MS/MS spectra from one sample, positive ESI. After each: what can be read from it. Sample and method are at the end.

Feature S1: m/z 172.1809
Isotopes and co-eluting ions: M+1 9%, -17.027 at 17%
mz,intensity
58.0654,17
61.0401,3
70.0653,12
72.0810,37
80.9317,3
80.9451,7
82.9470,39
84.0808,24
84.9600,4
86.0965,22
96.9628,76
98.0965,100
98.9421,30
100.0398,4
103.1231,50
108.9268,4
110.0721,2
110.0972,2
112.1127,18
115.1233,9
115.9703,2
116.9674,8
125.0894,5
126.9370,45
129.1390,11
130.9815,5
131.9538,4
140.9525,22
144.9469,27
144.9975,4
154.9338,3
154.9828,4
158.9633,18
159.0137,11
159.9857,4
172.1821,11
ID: C9H22N3+; most likely C9H21N3 as [M+H]+. No structure assigned. Estimated probability 0.90. Retention 0.5 min. Energy setting: 32.
Candidates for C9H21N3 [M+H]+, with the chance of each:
- 1,5,9-Triazacyclododecane, C1CNCCCNCCCNC1 0.32
- 1,4,8-triazacyclododecane, C1CCNCCNCCCNC1 0.06
- 8-methyl-1,4,8-triazacycloundecane, CN1CCCNCCNCCC1 0.04
- other 0.58
Fragment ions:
- 58.0654 C3H8N+
- 70.0653 C4H8N+
- 72.0810 C4H10N+
- 84.0808 C5H10N+ loss of C4H12N2
- 86.0965 C5H12N+ loss of C4H10N2
- 98.0965 C6H12N+ loss of C3H10N2
- 103.1231 C5H15N2+ loss of C4H7N
- 112.1127 C7H14N+ loss of C2H8N2
- 115.1233 C6H15N2+ loss of C3H7N
- 129.1390 C7H17N2+ loss of C2H5N
- 172.1821 C9H22N3+ precursor

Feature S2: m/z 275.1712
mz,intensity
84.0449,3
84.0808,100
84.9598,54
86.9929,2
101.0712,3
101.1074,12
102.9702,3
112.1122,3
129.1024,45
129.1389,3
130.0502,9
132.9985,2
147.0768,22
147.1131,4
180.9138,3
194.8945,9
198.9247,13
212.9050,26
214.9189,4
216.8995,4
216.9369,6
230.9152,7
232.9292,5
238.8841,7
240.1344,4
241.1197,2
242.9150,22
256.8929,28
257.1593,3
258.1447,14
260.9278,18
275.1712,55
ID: C11H23N4O4+; most likely C11H22N4O4 as [M+H]+. No structure assigned. Class: Carboxylic acids and derivatives. Estimated probability 0.99. Retention 0.5 min. Energy setting: 32.
Candidates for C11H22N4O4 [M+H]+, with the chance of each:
- Lys-Gln, NCCCCC(N)C(=O)NC(CCC(N)=O)C(=O)O 0.45
- other 0.55
Fragment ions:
- 84.0808 C5H10N+
- 101.1074 C5H13N2+
- 129.1024 C6H13N2O+
- 130.0502 C5H8NO3+
- 147.0768 C5H11N2O3+
- 240.1344 C11H18N3O3+ loss of H2O + NH3
- 258.1447 C11H20N3O4+ loss of NH3
- 275.1712 C11H23N4O4+ precursor

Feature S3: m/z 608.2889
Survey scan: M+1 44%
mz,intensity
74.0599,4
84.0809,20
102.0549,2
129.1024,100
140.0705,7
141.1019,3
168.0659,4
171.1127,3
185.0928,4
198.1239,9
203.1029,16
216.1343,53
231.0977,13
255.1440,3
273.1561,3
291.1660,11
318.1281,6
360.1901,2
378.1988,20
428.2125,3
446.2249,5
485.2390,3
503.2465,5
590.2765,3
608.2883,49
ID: C23H42N7O12+; most likely C23H41N7O12 as [M+H]+. No structure assigned. Class: Carboxylic acids and derivatives. Estimated probability 0.99. Retention 0.7 min. Energy setting: 32.
Fragment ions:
- 84.0809 C5H10N+
- 129.1024 C6H13N2O+
- 140.0705 C7H10NO2+
- 168.0659 C8H10NO3+
- 185.0928 C8H13N2O3+
- 198.1239 C9H16N3O2+
- 203.1029 C8H15N2O4+
- 216.1343 C9H18N3O3+
- 231.0977 C9H15N2O5+
- 291.1660 C11H23N4O5+
- 378.1988 C14H28N5O7+
- 503.2465 C20H35N6O9+
- 608.2883 C23H42N7O12+ precursor

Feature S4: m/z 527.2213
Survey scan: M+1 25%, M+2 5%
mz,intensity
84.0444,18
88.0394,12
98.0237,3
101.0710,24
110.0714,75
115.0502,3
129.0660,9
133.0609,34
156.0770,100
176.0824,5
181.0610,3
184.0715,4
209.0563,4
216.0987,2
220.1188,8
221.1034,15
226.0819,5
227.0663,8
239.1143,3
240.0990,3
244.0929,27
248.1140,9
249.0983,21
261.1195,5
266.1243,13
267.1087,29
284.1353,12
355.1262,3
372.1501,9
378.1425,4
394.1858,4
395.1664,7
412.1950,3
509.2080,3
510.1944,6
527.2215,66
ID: C20H31N8O9+; most likely C20H30N8O9 as [M+H]+. No structure assigned. Estimated probability 1.00. Retention 0.7 min. Energy setting: 32.
Candidates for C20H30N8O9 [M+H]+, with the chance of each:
- NC(=O)CCC(NC(=O)C(N)CC(=O)O)C(=O)NC(CCC(N)=O)C(=O)NC(Cc1cnc[nH]1)C(=O)O (in silico) 0.18
- other 0.82
Fragment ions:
- 84.0444 C4H6NO+
- 88.0394 C3H6NO2+
- 101.0710 C4H9N2O+
- 110.0714 C5H8N3+
- 129.0660 C5H9N2O2+
- 133.0609 C4H9N2O3+
- 156.0770 C6H10N3O2+
- 176.0824 C9H10N3O+
- 221.1034 C10H13N4O2+
- 226.0819 C9H12N3O4+
- 227.0663 C9H11N2O5+
- 244.0929 C9H14N3O5+
- 249.0983 C11H13N4O3+
- 261.1195 C9H17N4O5+
- 267.1087 C11H15N4O4+
- 284.1353 C11H18N5O4+
- 395.1664 C16H23N6O6+
- 510.1944 C20H28N7O9+ loss of NH3
- 527.2215 C20H31N8O9+ precursor

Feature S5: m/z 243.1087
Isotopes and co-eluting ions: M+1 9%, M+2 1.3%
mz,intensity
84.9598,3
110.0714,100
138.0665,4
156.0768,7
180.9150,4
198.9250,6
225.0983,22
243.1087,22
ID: Ion formula C9H15N4O4+; adduct and structure open. Class: Carboxylic acids and derivatives. Estimated probability 1.00. Retention 0.5 min. Energy setting: 32.
Fragment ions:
- 110.0714 C5H8N3+
- 156.0768 C6H10N3O2+ loss of C3H5NO2
- 225.0983 C9H13N4O3+ loss of H2O
- 243.1087 C9H15N4O4+ precursor

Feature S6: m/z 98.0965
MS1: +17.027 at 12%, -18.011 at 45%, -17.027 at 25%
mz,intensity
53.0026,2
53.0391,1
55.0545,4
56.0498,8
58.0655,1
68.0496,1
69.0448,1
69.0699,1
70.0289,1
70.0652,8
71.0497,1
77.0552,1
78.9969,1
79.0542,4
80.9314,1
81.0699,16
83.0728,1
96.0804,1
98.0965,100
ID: Ion formula C6H12N+; adduct and structure open. May be an in-source fragment. Estimated probability 0.99. Retention 0.5 min. Energy setting: 32.
Fragment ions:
- 53.0391 C4H5+ loss of C2H7N
- 55.0545 C4H7+ loss of C2H5N
- 56.0498 C3H6N+ loss of C3H6
- 69.0699 C5H9+ loss of CH3N
- 70.0652 C4H8N+ loss of C2H4
- 81.0699 C6H9+ loss of NH3
- 98.0965 C6H12N+ precursor

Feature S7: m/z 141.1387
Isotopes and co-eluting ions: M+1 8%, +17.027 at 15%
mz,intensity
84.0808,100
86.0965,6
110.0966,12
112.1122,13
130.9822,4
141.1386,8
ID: C8H17N2+; most likely C8H16N2 as [M+H]+. No structure assigned. Estimated probability 0.86. Retention 0.4 min. Energy setting: 32.
Fragment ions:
- 84.0808 C5H10N+ loss of C3H7N
- 86.0965 C5H12N+ loss of C3H5N
- 110.0966 C7H12N+ loss of CH5N
- 112.1122 C7H14N+ loss of CH3N
- 141.1386 C8H17N2+ precursor

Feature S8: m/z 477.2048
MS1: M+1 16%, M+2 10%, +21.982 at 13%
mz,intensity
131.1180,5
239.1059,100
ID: Ion formula C16H37N4O8S2+; adduct and structure open. Class: Diazinanes. Estimated probability 0.95. Retention 0.6 min. Energy setting: 32.
Fragment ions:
- 131.1180 C6H15N2O+

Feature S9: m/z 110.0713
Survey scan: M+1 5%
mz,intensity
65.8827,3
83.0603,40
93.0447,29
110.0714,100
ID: Ion formula C5H8N3+; adduct and structure open. May be an in-source fragment. Estimated probability 0.99. Retention 0.6 min. Energy setting: 32.
Fragment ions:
- 83.0603 C4H7N2+ loss of HCN
- 93.0447 C5H5N2+ loss of NH3
- 110.0714 C5H8N3+ precursor

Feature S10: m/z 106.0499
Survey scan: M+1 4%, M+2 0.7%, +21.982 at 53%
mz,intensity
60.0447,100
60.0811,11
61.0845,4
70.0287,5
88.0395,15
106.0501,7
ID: Ion formula C3H8NO3+; adduct and structure open. Class: Carboxylic acids and derivatives. May be an in-source fragment. Estimated probability 1.00. Retention 0.6 min. Energy setting: 32.
Fragment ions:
- 60.0447 C2H6NO+ loss of CH2O2
- 70.0287 C3H4NO+ loss of 2 H2O
- 88.0395 C3H6NO2+ loss of H2O
- 106.0501 C3H8NO3+ precursor

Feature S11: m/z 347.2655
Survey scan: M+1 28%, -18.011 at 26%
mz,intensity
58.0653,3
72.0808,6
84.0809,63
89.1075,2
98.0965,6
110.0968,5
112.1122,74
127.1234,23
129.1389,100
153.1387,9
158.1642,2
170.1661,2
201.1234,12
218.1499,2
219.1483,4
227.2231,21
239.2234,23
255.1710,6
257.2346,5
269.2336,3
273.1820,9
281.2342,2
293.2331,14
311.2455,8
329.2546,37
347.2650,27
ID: Ion formula C16H35N4O4+; adduct and structure open. Estimated probability 0.95. Retention 0.4 min. Energy setting: 32.
Candidates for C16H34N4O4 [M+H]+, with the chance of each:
- OCC(O)C(O)C(O)C1=NCCCNCCCCNCCCNC1 (in silico) 0.15
- other 0.85
Fragment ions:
- 72.0808 C4H10N+
- 84.0809 C5H10N+
- 98.0965 C6H12N+
- 110.0968 C7H12N+
- 112.1122 C7H14N+
- 127.1234 C7H15N2+
- 129.1389 C7H17N2+
- 153.1387 C9H17N2+
- 201.1234 C9H17N2O3+
- 227.2231 C12H27N4+
- 239.2234 C13H27N4+
- 255.1710 C13H23N2O3+ loss of C3H12N2O
- 257.2346 C13H29N4O+ loss of C3H6O3
- 273.1820 C13H25N2O4+ loss of C3H10N2
- 293.2331 C16H29N4O+ loss of 3 H2O
- 311.2455 C16H31N4O2+ loss of 2 H2O
- 329.2546 C16H33N4O3+ loss of H2O
- 347.2650 C16H35N4O4+ precursor

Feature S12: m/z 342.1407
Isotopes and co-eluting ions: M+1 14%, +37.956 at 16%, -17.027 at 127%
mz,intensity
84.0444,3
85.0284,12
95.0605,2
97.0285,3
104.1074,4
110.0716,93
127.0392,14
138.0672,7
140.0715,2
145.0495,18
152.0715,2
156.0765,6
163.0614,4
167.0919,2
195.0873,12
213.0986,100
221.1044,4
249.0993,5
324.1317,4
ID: C13H20N5O6+; most likely C13H19N5O6 as [M+H]+. No structure assigned. Class: Carboxylic acids and derivatives. Estimated probability 1.00. Retention 0.7 min. Energy setting: 32.
Candidates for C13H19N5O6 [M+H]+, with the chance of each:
- NC(CCC(=O)NC(Cc1cnc[nH]1)C(=O)NCC(=O)O)C(=O)O (in silico) 0.22
- other 0.78
Fragment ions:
- 85.0284 C4H5O2+
- 110.0716 C5H8N3+
- 127.0392 C6H7O3+
- 138.0672 C6H8N3O+
- 145.0495 C6H9O4+
- 156.0765 C6H10N3O2+
- 213.0986 C8H13N4O3+
- 249.0993 C11H13N4O3+ loss of C2H7NO3

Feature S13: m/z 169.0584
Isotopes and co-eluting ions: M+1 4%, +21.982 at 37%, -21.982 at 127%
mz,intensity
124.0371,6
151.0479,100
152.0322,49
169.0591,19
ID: Best structure, with high confidence: Glutamine, NC(=O)CCC(N)C(=O)O (C5H10N2O3, [M+Na]+). Class: Carboxylic acids and derivatives. Estimated probability 0.94. Retention 0.6 min. Energy setting: 32.
Candidates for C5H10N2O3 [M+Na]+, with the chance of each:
- Glutamine, NC(=O)CCC(N)C(=O)O 0.94
- other 0.06
Fragment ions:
- 124.0371 C4H7NNaO2+ loss of CH3NO
- 151.0479 C5H8N2NaO2+ loss of H2O
- 152.0322 C5H7NNaO3+ loss of NH3
- 169.0591 C5H10N2NaO3+ precursor

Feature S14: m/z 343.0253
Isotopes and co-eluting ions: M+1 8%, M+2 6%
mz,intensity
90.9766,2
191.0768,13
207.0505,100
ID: The ion is best explained as C11H15BrF3N2O2+. Retention 0.6 min. Energy setting: 32.
Fragment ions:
- 207.0505 C8H8F3NO2+•

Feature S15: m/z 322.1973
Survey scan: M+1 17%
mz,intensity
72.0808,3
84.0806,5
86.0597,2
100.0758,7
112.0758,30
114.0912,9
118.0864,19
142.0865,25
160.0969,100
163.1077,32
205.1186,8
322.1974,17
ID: C13H28N3O6+; most likely C13H27N3O6 as [M+H]+. No structure assigned. Class: Organooxygen compounds. Estimated probability 0.95. Retention 0.5 min. Energy setting: 32.
Candidates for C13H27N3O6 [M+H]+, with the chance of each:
- Garamine, CNC1C(O)C(OC2C(N)CC(N)C(O)C2O)OCC1(C)O 0.48
- other 0.52
Fragment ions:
- 84.0806 C5H10N+
- 100.0758 C5H10NO+
- 112.0758 C6H10NO+
- 114.0912 C6H12NO+
- 118.0864 C5H12NO2+
- 142.0865 C7H12NO2+
- 160.0969 C7H14NO3+
- 163.1077 C6H15N2O3+
- 205.1186 C8H17N2O4+
- 322.1974 C13H28N3O6+ precursor

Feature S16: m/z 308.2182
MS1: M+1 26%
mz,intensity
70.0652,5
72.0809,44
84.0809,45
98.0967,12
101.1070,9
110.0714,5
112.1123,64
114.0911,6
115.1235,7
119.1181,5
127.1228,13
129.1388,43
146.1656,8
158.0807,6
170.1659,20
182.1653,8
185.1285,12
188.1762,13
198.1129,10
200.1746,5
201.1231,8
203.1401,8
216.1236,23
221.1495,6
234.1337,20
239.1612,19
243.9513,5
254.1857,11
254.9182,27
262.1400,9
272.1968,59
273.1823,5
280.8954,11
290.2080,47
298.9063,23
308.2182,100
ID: C13H30N3O5+; most likely C13H29N3O5 as [M+H]+. No structure assigned. Class: Organooxygen compounds. Estimated probability 0.92. Retention 0.5 min. Energy setting: 32.
Fragment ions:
- 70.0652 C4H8N+
- 72.0809 C4H10N+
- 84.0809 C5H10N+
- 98.0967 C6H12N+
- 101.1070 C5H13N2+
- 110.0714 C5H8N3+
- 112.1123 C7H14N+
- 114.0911 C6H12NO+
- 115.1235 C6H15N2+
- 119.1181 C5H15N2O+
- 127.1228 C7H15N2+
- 129.1388 C7H17N2+
- 146.1656 C7H20N3+
- 158.0807 C7H12NO3+
- 170.1659 C9H20N3+
- 182.1653 C10H20N3+
- 188.1762 C9H22N3O+
- 198.1129 C10H16NO3+
- 203.1401 C9H19N2O3+
- 216.1236 C10H18NO4+ loss of C3H12N2O
- 221.1495 C9H21N2O4+ loss of C4H9NO
- 234.1337 C10H20NO5+ loss of C3H10N2
- 239.1612 C9H23N2O5+ loss of C4H7N
- 254.1857 C13H24N3O2+ loss of 3 H2O
- 272.1968 C13H26N3O3+ loss of 2 H2O
- 290.2080 C13H28N3O4+ loss of H2O
- 308.2182 C13H30N3O5+ precursor

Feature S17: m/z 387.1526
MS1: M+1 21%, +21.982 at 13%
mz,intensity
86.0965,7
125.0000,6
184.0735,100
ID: Ion formula C13H28N2O9P+; adduct and structure open. Estimated probability 0.98. Retention 0.7 min. Energy setting: 32.
Candidates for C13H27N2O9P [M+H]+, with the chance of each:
- CC(=O)NC1C(OP(=O)([O-])OCC[N+](C)(C)C)OC(CO)C(O)C1O (in silico) 0.11
- other 0.89
Fragment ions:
- 86.0965 C5H12N+
- 125.0000 C2H6O4P+
- 184.0735 C5H15NO4P+

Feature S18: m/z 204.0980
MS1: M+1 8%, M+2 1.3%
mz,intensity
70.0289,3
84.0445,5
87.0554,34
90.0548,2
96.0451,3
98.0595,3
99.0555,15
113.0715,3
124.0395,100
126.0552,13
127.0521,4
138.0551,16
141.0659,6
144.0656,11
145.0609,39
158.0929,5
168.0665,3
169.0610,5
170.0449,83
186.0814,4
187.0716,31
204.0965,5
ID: C7H14N3O4+; most likely C7H13N3O4 as [M+H]+. No structure assigned. Class: Carboxylic acids and derivatives. Estimated probability 1.00. Retention 0.7 min. Energy setting: 32.
Candidates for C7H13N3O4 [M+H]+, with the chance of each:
- Asn-Ala, CC(NC(=O)C(N)CC(N)=O)C(=O)O 0.54
- other 0.46
Fragment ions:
- 84.0445 C4H6NO+
- 87.0554 C3H7N2O+
- 99.0555 C4H7N2O+
- 124.0395 C6H6NO2+ loss of CH8N2O2
- 126.0552 C6H8NO2+ loss of CH6N2O2
- 141.0659 C6H9N2O2+ loss of CH5NO2
- 144.0656 C6H10NO3+ loss of CH4N2O
- 145.0609 C5H9N2O3+ loss of C2H5NO
- 158.0929 C6H12N3O2+ loss of CH2O2
- 169.0610 C7H9N2O3+ loss of H2O + NH3
- 187.0716 C7H11N2O4+ loss of NH3
- 204.0965 C7H14N3O4+ precursor

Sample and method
Sample origin: Homo sapiens
Mass spectrometer: Thermo Q Exactive HF-X Orbitrap
Sample: material: seminal plasma; birth outcome: Not-live birth; clinical group: normal semen quality; seminal quality: NSQ
Project: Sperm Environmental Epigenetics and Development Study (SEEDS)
